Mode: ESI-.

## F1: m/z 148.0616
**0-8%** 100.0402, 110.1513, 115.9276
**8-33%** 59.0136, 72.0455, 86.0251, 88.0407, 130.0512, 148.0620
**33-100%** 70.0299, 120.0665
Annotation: The ion is C5H10NO4-. (p = 1.00). Retention time: 206 s. Collision energy 40.
Assigned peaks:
- m/z 59.0136 C2H3O2- loss of C3H7NO2
- m/z 70.0299 C3H4NO- loss of C2H6O3
- m/z 72.0455 C3H6NO- loss of C2H4O3
- m/z 86.0251 C3H4NO2- loss of C2H6O2
- m/z 88.0407 C3H6NO2- loss of C2H4O2
- m/z 100.0402 C4H6NO2- loss of CH4O2
- m/z 120.0665 C4H10NO3- loss of CO
- m/z 130.0512 C5H8NO3- loss of H2O
- m/z 148.0620 C5H10NO4- (precursor)

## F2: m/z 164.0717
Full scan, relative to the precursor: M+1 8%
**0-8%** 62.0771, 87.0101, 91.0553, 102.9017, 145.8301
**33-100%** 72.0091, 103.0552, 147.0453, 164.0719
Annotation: [M-H]- of C9H11NO2: Phenylalanine, NC(Cc1ccccc1)C(=O)O, or an isomer much like it. Likely class: Carboxylic acids and derivatives. (p = 0.94). Retention time: 223 s. Collision energy 40.
Assigned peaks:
- m/z 72.0091 C2H2NO2- loss of C7H8
- m/z 91.0553 C7H7- loss of C2H3NO2
- m/z 103.0552 C8H7- loss of CH3NO2
- m/z 147.0453 C9H7O2- loss of NH3
- m/z 164.0719 C9H10NO2- (precursor)
Possible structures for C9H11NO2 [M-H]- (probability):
- Phenylalanine, NC(Cc1ccccc1)C(=O)O: 0.48
- none of these: 0.52

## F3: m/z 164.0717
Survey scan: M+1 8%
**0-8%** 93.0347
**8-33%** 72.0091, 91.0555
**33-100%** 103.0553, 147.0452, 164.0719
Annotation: [M-H]- of C9H11NO2: Phenylalanine, NC(Cc1ccccc1)C(=O)O, or an isomer much like it. Likely class: Carboxylic acids and derivatives. (p = 0.95). Retention time: 246 s. Collision energy 40.
Assigned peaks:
- m/z 72.0091 C2H2NO2- loss of C7H8
- m/z 91.0555 C7H7- loss of C2H3NO2
- m/z 93.0347 C6H5O- loss of C3H5NO
- m/z 103.0553 C8H7- loss of CH3NO2
- m/z 147.0452 C9H7O2- loss of NH3
- m/z 164.0719 C9H10NO2- (precursor)
Possible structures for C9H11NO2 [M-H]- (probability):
- Phenylalanine, NC(Cc1ccccc1)C(=O)O: 0.48
- none of these: 0.52

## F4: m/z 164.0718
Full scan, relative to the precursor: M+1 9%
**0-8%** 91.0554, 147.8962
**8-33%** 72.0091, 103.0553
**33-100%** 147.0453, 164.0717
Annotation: [M-H]- of C9H11NO2: Phenylalanine, NC(Cc1ccccc1)C(=O)O, or an isomer much like it. Likely class: Carboxylic acids and derivatives. (p = 0.95). Retention time: 199 s. Collision energy 40.
Assigned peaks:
- m/z 72.0091 C2H2NO2- loss of C7H8
- m/z 91.0554 C7H7- loss of C2H3NO2
- m/z 103.0553 C8H7- loss of CH3NO2
- m/z 147.0453 C9H7O2- loss of NH3
- m/z 164.0717 C9H10NO2- (precursor)
Possible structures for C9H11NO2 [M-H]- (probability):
- Phenylalanine, NC(Cc1ccccc1)C(=O)O: 0.48
- none of these: 0.52

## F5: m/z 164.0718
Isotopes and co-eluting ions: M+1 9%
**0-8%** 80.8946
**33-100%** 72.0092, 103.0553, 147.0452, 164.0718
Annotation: [M-H]- of C9H11NO2: Phenylalanine, NC(Cc1ccccc1)C(=O)O, or an isomer much like it. Likely class: Carboxylic acids and derivatives. (p = 0.95). Retention time: 211 s. Collision energy 40.
Assigned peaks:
- m/z 72.0092 C2H2NO2- loss of C7H8
- m/z 103.0553 C8H7- loss of CH3NO2
- m/z 147.0452 C9H7O2- loss of NH3
- m/z 164.0718 C9H10NO2- (precursor)
Possible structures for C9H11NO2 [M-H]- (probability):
- Phenylalanine, NC(Cc1ccccc1)C(=O)O: 0.48
- none of these: 0.52

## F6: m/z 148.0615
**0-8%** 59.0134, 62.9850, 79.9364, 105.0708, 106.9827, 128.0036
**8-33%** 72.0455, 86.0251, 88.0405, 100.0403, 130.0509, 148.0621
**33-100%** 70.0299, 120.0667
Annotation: The ion is C5H10NO4-. (p = 1.00). Retention time: 253 s. Collision energy 40.
Assigned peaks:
- m/z 59.0134 C2H3O2- loss of C3H7NO2
- m/z 70.0299 C3H4NO- loss of C2H6O3
- m/z 72.0455 C3H6NO- loss of C2H4O3
- m/z 86.0251 C3H4NO2- loss of C2H6O2
- m/z 88.0405 C3H6NO2- loss of C2H4O2
- m/z 100.0403 C4H6NO2- loss of CH4O2
- m/z 120.0667 C4H10NO3- loss of CO
- m/z 130.0509 C5H8NO3- loss of H2O
- m/z 148.0621 C5H10NO4- (precursor)

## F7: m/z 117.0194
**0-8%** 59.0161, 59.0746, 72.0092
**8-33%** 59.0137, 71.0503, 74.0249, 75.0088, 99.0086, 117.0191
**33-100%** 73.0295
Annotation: The ion is C4H5O4-. (p = 1.00). Retention time: 253 s. Collision energy 40.
Assigned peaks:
- m/z 59.0137 C2H3O2- loss of C2H2O2
- m/z 73.0295 C3H5O2- loss of CO2
- m/z 75.0088 C2H3O3- loss of C2H2O
- m/z 99.0086 C4H3O3- loss of H2O
- m/z 117.0191 C4H5O4- (precursor)

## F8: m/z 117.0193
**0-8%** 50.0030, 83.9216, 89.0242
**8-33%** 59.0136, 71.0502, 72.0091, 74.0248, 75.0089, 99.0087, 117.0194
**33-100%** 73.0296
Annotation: The ion is C4H5O4-. (p = 1.00). Retention time: 265 s. Collision energy 40.
Assigned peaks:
- m/z 59.0136 C2H3O2- loss of C2H2O2
- m/z 73.0296 C3H5O2- loss of CO2
- m/z 75.0089 C2H3O3- loss of C2H2O
- m/z 99.0087 C4H3O3- loss of H2O
- m/z 117.0194 C4H5O4- (precursor)

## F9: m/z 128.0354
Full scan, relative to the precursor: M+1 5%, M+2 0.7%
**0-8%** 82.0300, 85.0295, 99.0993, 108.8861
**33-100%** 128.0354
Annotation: The ion is C5H6NO3-. (p = 1.00). Retention time: 260 s. Collision energy 40.
Assigned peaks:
- m/z 82.0300 C4H4NO- loss of CH2O2
- m/z 85.0295 C4H5O2- loss of HNCO
- m/z 128.0354 C5H6NO3- (precursor)

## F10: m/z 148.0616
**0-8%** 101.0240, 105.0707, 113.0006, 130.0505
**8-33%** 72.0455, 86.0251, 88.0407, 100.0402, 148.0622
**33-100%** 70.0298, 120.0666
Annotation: The ion is C5H10NO4-. (p = 1.00). Retention time: 265 s. Collision energy 40.
Assigned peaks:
- m/z 70.0298 C3H4NO- loss of C2H6O3
- m/z 72.0455 C3H6NO- loss of C2H4O3
- m/z 86.0251 C3H4NO2- loss of C2H6O2
- m/z 88.0407 C3H6NO2- loss of C2H4O2
- m/z 100.0402 C4H6NO2- loss of CH4O2
- m/z 101.0240 C4H5O3- loss of CH5NO
- m/z 120.0666 C4H10NO3- loss of CO
- m/z 130.0505 C5H8NO3- loss of H2O
- m/z 148.0622 C5H10NO4- (precursor)

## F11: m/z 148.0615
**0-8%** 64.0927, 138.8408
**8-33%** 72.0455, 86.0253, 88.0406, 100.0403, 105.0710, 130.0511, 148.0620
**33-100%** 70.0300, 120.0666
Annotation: The ion is C5H10NO4-. (p = 1.00). Retention time: 241 s. Collision energy 40.
Assigned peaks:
- m/z 70.0300 C3H4NO- loss of C2H6O3
- m/z 72.0455 C3H6NO- loss of C2H4O3
- m/z 86.0253 C3H4NO2- loss of C2H6O2
- m/z 88.0406 C3H6NO2- loss of C2H4O2
- m/z 100.0403 C4H6NO2- loss of CH4O2
- m/z 120.0666 C4H10NO3- loss of CO
- m/z 130.0511 C5H8NO3- loss of H2O
- m/z 148.0620 C5H10NO4- (precursor)

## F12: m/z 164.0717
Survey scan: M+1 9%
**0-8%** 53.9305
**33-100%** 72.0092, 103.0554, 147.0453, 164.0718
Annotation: [M-H]- of C9H11NO2: Phenylalanine, NC(Cc1ccccc1)C(=O)O, or an isomer much like it. Likely class: Carboxylic acids and derivatives. (p = 0.95). Retention time: 270 s. Collision energy 40.
Assigned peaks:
- m/z 72.0092 C2H2NO2- loss of C7H8
- m/z 103.0554 C8H7- loss of CH3NO2
- m/z 147.0453 C9H7O2- loss of NH3
- m/z 164.0718 C9H10NO2- (precursor)
Possible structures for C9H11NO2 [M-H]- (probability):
- Phenylalanine, NC(Cc1ccccc1)C(=O)O: 0.48
- none of these: 0.52

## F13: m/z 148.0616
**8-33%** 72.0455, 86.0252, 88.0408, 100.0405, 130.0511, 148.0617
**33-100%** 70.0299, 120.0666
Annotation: The ion is C5H10NO4-. (p = 1.00). Retention time: 194 s. Collision energy 40.
Assigned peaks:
- m/z 70.0299 C3H4NO- loss of C2H6O3
- m/z 72.0455 C3H6NO- loss of C2H4O3
- m/z 86.0252 C3H4NO2- loss of C2H6O2
- m/z 88.0408 C3H6NO2- loss of C2H4O2
- m/z 100.0405 C4H6NO2- loss of CH4O2
- m/z 120.0666 C4H10NO3- loss of CO
- m/z 130.0511 C5H8NO3- loss of H2O
- m/z 148.0617 C5H10NO4- (precursor)

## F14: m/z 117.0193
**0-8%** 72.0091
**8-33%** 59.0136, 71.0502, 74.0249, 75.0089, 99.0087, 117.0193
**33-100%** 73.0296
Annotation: The ion is C4H5O4-. (p = 1.00). Retention time: 229 s. Collision energy 40.
Assigned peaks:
- m/z 59.0136 C2H3O2- loss of C2H2O2
- m/z 73.0296 C3H5O2- loss of CO2
- m/z 75.0089 C2H3O3- loss of C2H2O
- m/z 99.0087 C4H3O3- loss of H2O
- m/z 117.0193 C4H5O4- (precursor)

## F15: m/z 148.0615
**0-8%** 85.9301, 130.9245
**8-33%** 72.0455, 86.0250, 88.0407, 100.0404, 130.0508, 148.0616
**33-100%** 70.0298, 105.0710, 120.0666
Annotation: The ion is C5H10NO4-. (p = 1.00). Retention time: 229 s. Collision energy 40.
Assigned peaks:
- m/z 70.0298 C3H4NO- loss of C2H6O3
- m/z 72.0455 C3H6NO- loss of C2H4O3
- m/z 86.0250 C3H4NO2- loss of C2H6O2
- m/z 88.0407 C3H6NO2- loss of C2H4O2
- m/z 100.0404 C4H6NO2- loss of CH4O2
- m/z 120.0666 C4H10NO3- loss of CO
- m/z 130.0508 C5H8NO3- loss of H2O
- m/z 148.0616 C5H10NO4- (precursor)

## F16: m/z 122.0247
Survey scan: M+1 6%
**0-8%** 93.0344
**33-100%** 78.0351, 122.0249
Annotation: C6H4NO2-; most likely C6H5NO2 as [M-H]-. No structure assigned. Likely class: Pyridines and derivatives. (p = 0.99). Retention time: 213 s. Collision energy 40.
Assigned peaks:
- m/z 78.0351 C5H4N- loss of CO2
- m/z 122.0249 C6H4NO2- (precursor)
Possible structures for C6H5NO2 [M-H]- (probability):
- nicotinic acid, O=C(O)c1cccnc1: 0.18
- Isonicotinic acid, O=C(O)c1ccncc1: 0.06
- 3,4-didehydro-1,2-dihydropyridine-6-carboxylic acid, O=C(O)C1=CC#CCN1: 0.04
- none of these: 0.72

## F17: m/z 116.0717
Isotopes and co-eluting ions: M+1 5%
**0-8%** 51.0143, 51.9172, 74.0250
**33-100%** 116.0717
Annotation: The ion is C5H10NO2-. (p = 0.98). Retention time: 248 s. Collision energy 40.
Assigned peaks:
- m/z 74.0250 C2H4NO2- loss of C3H6
- m/z 116.0717 C5H10NO2- (precursor)

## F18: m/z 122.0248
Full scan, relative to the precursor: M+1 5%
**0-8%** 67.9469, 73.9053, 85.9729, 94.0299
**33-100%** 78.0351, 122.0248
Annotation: C6H4NO2-; most likely C6H5NO2 as [M-H]-. No structure assigned. (p = 0.98). Retention time: 201 s. Collision energy 40.
Assigned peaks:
- m/z 78.0351 C5H4N- loss of CO2
- m/z 94.0299 C5H4NO- loss of CO
- m/z 122.0248 C6H4NO2- (precursor)
Possible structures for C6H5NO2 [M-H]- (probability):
- nicotinic acid, O=C(O)c1cccnc1: 0.30
- Isonicotinic acid, O=C(O)c1ccncc1: 0.06
- none of these: 0.64

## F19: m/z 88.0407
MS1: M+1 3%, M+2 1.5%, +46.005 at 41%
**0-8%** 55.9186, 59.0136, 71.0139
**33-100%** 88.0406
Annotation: The ion is C3H6NO2-. (p = 0.94). Retention time: 273 s. Collision energy 40.
Assigned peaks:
- m/z 59.0136 C2H3O2- loss of CH3N
- m/z 71.0139 C3H3O2- loss of NH3
- m/z 88.0406 C3H6NO2- (precursor)

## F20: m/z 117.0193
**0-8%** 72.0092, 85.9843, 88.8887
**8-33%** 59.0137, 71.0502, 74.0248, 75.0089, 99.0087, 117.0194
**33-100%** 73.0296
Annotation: The ion is C4H5O4-. (p = 1.00). Retention time: 241 s. Collision energy 40.
Assigned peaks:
- m/z 59.0137 C2H3O2- loss of C2H2O2
- m/z 73.0296 C3H5O2- loss of CO2
- m/z 75.0089 C2H3O3- loss of C2H2O
- m/z 99.0087 C4H3O3- loss of H2O
- m/z 117.0194 C4H5O4- (precursor)

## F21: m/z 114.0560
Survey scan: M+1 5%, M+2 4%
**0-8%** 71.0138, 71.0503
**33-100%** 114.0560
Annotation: C5H8NO2-; most likely C5H9NO2 as [M-H]-. No structure assigned. (p = 0.93). Retention time: 251 s. Collision energy 40.
Assigned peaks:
- m/z 71.0138 C3H3O2- loss of C2H5N
- m/z 71.0503 C4H7O- loss of HNCO
- m/z 114.0560 C5H8NO2- (precursor)

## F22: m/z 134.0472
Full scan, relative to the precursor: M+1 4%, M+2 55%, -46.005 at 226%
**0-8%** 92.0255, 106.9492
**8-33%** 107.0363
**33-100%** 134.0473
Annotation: The ion is C5H4N5-. (p = 1.00). Retention time: 219 s. Collision energy 40.
Assigned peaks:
- m/z 92.0255 C4H2N3- loss of CH2N2
- m/z 107.0363 C4H3N4- loss of HCN
- m/z 134.0473 C5H4N5- (precursor)

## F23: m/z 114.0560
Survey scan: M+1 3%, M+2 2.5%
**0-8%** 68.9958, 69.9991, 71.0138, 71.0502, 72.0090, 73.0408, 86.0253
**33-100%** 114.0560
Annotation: C5H8NO2-; most likely C5H9NO2 as [M-H]-. No structure assigned. Likely class: Carboxylic acids and derivatives. (p = 0.96). Retention time: 204 s. Collision energy 40.
Assigned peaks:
- m/z 71.0138 C3H3O2- loss of C2H5N
- m/z 71.0502 C4H7O- loss of HNCO
- m/z 72.0090 C2H2NO2- loss of C3H6
- m/z 86.0253 C3H4NO2- loss of C2H4
- m/z 114.0560 C5H8NO2- (precursor)
Possible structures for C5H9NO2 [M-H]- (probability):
- 4-methylazetidine-2-carboxylic acid, CC1CC(C(=O)O)N1: 0.10
- 3-aminocyclobutane-1-carboxylic acid, NC1CC(C(=O)O)C1: 0.09
- Allylglycine, C=CCC(N)C(=O)O: 0.04
- none of these: 0.77

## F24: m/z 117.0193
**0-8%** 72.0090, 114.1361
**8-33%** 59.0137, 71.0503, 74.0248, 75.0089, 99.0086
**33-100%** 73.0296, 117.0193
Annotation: The ion is C4H5O4-. (p = 1.00). Retention time: 194 s. Collision energy 40.
Assigned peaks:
- m/z 59.0137 C2H3O2- loss of C2H2O2
- m/z 73.0296 C3H5O2- loss of CO2
- m/z 75.0089 C2H3O3- loss of C2H2O
- m/z 99.0086 C4H3O3- loss of H2O
- m/z 117.0193 C4H5O4- (precursor)

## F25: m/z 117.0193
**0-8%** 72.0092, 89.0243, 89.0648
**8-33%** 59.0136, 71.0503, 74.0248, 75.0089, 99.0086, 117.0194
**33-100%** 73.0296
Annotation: The ion is C4H5O4-. (p = 1.00). Retention time: 206 s. Collision energy 40.
Assigned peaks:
- m/z 59.0136 C2H3O2- loss of C2H2O2
- m/z 73.0296 C3H5O2- loss of CO2
- m/z 75.0089 C2H3O3- loss of C2H2O
- m/z 99.0086 C4H3O3- loss of H2O
- m/z 117.0194 C4H5O4- (precursor)

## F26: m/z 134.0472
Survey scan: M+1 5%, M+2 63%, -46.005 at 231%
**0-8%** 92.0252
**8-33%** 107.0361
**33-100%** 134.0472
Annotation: The ion is C5H4N5-. (p = 1.00). Retention time: 208 s. Collision energy 40.
Assigned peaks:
- m/z 92.0252 C4H2N3- loss of CH2N2
- m/z 107.0361 C4H3N4- loss of HCN
- m/z 134.0472 C5H4N5- (precursor)

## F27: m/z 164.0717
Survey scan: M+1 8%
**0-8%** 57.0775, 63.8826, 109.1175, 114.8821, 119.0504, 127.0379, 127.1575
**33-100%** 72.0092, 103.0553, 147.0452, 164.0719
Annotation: [M-H]- of C9H11NO2: Phenylalanine, NC(Cc1ccccc1)C(=O)O, or an isomer much like it. Likely class: Carboxylic acids and derivatives. (p = 0.93). Retention time: 258 s. Collision energy 40.
Assigned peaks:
- m/z 72.0092 C2H2NO2- loss of C7H8
- m/z 103.0553 C8H7- loss of CH3NO2
- m/z 119.0504 C8H7O- loss of CH3NO
- m/z 147.0452 C9H7O2- loss of NH3
- m/z 164.0719 C9H10NO2- (precursor)
Possible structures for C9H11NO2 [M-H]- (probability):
- Phenylalanine, NC(Cc1ccccc1)C(=O)O: 0.47
- none of these: 0.53

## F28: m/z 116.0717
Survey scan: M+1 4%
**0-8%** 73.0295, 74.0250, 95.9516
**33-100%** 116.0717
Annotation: The ion is C5H10NO2-. (p = 0.98). Retention time: 224 s. Collision energy 40.
Assigned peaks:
- m/z 73.0295 C3H5O2- loss of C2H5N
- m/z 74.0250 C2H4NO2- loss of C3H6
- m/z 116.0717 C5H10NO2- (precursor)

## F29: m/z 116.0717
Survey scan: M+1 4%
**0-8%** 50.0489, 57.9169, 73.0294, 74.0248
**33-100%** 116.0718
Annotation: The ion is C5H10NO2-. (p = 1.00). Retention time: 271 s. Collision energy 40.
Assigned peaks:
- m/z 73.0294 C3H5O2- loss of C2H5N
- m/z 74.0248 C2H4NO2- loss of C3H6
- m/z 116.0718 C5H10NO2- (precursor)

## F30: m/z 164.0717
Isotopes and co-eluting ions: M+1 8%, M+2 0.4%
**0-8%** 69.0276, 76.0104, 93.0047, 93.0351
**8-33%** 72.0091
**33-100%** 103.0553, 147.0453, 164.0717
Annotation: [M-H]- of C9H11NO2: Phenylalanine, NC(Cc1ccccc1)C(=O)O, or an isomer much like it. Likely class: Carboxylic acids and derivatives. (p = 0.93). Retention time: 234 s. Collision energy 40.
Assigned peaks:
- m/z 72.0091 C2H2NO2- loss of C7H8
- m/z 93.0351 C6H5O- loss of C3H5NO
- m/z 103.0553 C8H7- loss of CH3NO2
- m/z 147.0453 C9H7O2- loss of NH3
- m/z 164.0717 C9H10NO2- (precursor)
Possible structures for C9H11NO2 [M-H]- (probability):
- Phenylalanine, NC(Cc1ccccc1)C(=O)O: 0.47
- none of these: 0.53

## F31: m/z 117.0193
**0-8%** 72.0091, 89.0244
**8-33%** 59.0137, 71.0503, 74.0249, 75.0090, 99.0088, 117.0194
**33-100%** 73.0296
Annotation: C4H5O4-; most likely C4H6O4 as [M-H]-. No structure assigned. (p = 1.00). Retention time: 218 s. Collision energy 40.
Assigned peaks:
- m/z 59.0137 C2H3O2- loss of C2H2O2
- m/z 73.0296 C3H5O2- loss of CO2
- m/z 75.0090 C2H3O3- loss of C2H2O
- m/z 89.0244 C3H5O3- loss of CO
- m/z 99.0088 C4H3O3- loss of H2O
- m/z 117.0194 C4H5O4- (precursor)
Possible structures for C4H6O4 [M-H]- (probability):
- Succinic acid, O=C(O)CCC(=O)O: 0.36
- none of these: 0.64

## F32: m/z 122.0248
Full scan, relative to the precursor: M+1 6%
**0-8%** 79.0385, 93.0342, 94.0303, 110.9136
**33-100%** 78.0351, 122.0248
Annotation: C6H4NO2-; most likely C6H5NO2 as [M-H]-. No structure assigned. Likely class: Pyridines and derivatives. (p = 0.99). Retention time: 189 s. Collision energy 40.
Assigned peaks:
- m/z 78.0351 C5H4N- loss of CO2
- m/z 94.0303 C5H4NO- loss of CO
- m/z 122.0248 C6H4NO2- (precursor)
Possible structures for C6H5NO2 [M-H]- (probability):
- nicotinic acid, O=C(O)c1cccnc1: 0.18
- Isonicotinic acid, O=C(O)c1ccncc1: 0.06
- 3,4-didehydro-1,2-dihydropyridine-6-carboxylic acid, O=C(O)C1=CC#CCN1: 0.04
- none of these: 0.72

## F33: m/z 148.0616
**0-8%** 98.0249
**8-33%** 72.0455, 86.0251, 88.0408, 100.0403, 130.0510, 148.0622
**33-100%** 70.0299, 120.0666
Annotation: The ion is C5H10NO4-. (p = 1.00). Retention time: 218 s. Collision energy 40.
Assigned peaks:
- m/z 70.0299 C3H4NO- loss of C2H6O3
- m/z 72.0455 C3H6NO- loss of C2H4O3
- m/z 86.0251 C3H4NO2- loss of C2H6O2
- m/z 88.0408 C3H6NO2- loss of C2H4O2
- m/z 98.0249 C4H4NO2- loss of CH6O2
- m/z 100.0403 C4H6NO2- loss of CH4O2
- m/z 120.0666 C4H10NO3- loss of CO
- m/z 130.0510 C5H8NO3- loss of H2O
- m/z 148.0622 C5H10NO4- (precursor)

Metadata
Species: Mus musculus
Instrument: Thermo Q Exactive Orbitrap
Preparation in this study: T cells washed with saline, extracted in 80% methanol with three freeze-thaw cycles, overnight at -20 C; supernatant analysed by HILIC (XBridge Amide) LC-MS/MS on Q Exactive Orbitrap, polarity switching.
Sample: material: T cells; extract: 80% methanol; chromatography: HILIC; XBridge Amide (100 x 4.6mm,3.5um)
